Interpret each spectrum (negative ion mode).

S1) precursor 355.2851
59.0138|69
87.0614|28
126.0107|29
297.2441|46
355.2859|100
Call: Ion formula C21H39O4-; adduct and structure open. (p = 0.97). RT 470 s. CE 30.
Peak assignments: m/z 355.2859 C21H39O4- (precursor) | m/z 297.2441 C18H33O3- | m/z 59.0138 C2H3O2-

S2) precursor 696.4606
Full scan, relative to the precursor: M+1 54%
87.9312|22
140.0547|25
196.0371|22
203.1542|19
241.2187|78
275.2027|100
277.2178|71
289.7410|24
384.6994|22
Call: PE 15:0_18:4, C38H68NO8P, [M-H]-; phosphatidylethanolamine by its class-specific fragments. RT 470 s. CE 30.
Peak assignments: m/z 277.2178 C18H29O2- | m/z 196.0371 C5H11NO5P-

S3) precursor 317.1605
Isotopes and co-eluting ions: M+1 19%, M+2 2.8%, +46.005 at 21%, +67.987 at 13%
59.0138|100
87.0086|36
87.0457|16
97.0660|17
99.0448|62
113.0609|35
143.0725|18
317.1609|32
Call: Ion formula C15H25O7-; adduct and structure open. (p = 0.92). RT 471 s. CE 30.
Peak assignments: m/z 317.1609 C15H25O7- (precursor) | m/z 113.0609 C6H9O2- | m/z 99.0448 C5H7O2- | m/z 97.0660 C6H9O- | m/z 87.0457 C4H7O2- | m/z 87.0086 C3H3O3- | m/z 59.0138 C2H3O2-

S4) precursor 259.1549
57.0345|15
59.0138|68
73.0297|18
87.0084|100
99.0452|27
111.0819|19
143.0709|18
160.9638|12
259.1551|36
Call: Ion formula C13H23O5-; adduct and structure open. (p = 1.00). RT 471 s. CE 30.
Peak assignments: m/z 259.1551 C13H23O5- (precursor) | m/z 143.0709 C7H11O3- | m/z 111.0819 C7H11O- | m/z 99.0452 C5H7O2- | m/z 87.0084 C3H3O3- | m/z 73.0297 C3H5O2- | m/z 59.0138 C2H3O2- | m/z 57.0345 C3H5O-

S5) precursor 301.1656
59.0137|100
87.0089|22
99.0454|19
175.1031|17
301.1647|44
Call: Ion formula C15H25O6-; adduct and structure open. (p = 0.99). RT 471 s. CE 30.
Peak assignments: m/z 301.1647 C15H25O6- (precursor) | m/z 99.0454 C5H7O2- | m/z 87.0089 C3H3O3- | m/z 59.0137 C2H3O2-

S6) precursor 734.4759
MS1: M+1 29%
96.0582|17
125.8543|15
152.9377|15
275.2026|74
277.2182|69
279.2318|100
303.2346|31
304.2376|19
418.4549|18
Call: Likely formula C41H70NO8P ([M-H]-, ion C41H69NO8P-). Likely class: Glycerophospholipids. (p = 0.95). RT 471 s. CE 30.
Peak assignments: m/z 279.2318 C18H31O2-

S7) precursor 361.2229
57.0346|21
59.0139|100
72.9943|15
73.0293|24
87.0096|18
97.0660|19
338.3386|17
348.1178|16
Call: Ion formula C18H33O7-; adduct and structure open. (p = 0.99). RT 472 s. CE 30.
Peak assignments: m/z 97.0660 C6H9O- | m/z 87.0096 C3H3O3- | m/z 73.0293 C3H5O2- | m/z 59.0139 C2H3O2- | m/z 57.0346 C3H5O-

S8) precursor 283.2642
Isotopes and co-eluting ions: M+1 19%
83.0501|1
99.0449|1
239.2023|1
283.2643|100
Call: Ion formula C18H35O2-; adduct and structure open. May be an in-source fragment. (p = 0.97). RT 473 s. CE 30.
Peak assignments: m/z 283.2643 C18H35O2- (precursor) | m/z 239.2023 C15H27O2- | m/z 99.0449 C5H7O2- | m/z 83.0501 C5H7O-

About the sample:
Source: Caenorhabditis elegans
Instrument: Thermo Orbitrap ID-X Tribrid
Preparation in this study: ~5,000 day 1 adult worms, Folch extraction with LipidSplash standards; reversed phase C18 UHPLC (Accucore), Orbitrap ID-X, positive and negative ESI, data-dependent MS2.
Sample metadata: time: day 1 adult; material: whole worms (day 1 adults); method: negative mode lipidomics, C18; genotype: osm-8(dr170) ptr-23(dr180) double mutant; medium: NGM plates with OP50, 51 mM NaCl
Study: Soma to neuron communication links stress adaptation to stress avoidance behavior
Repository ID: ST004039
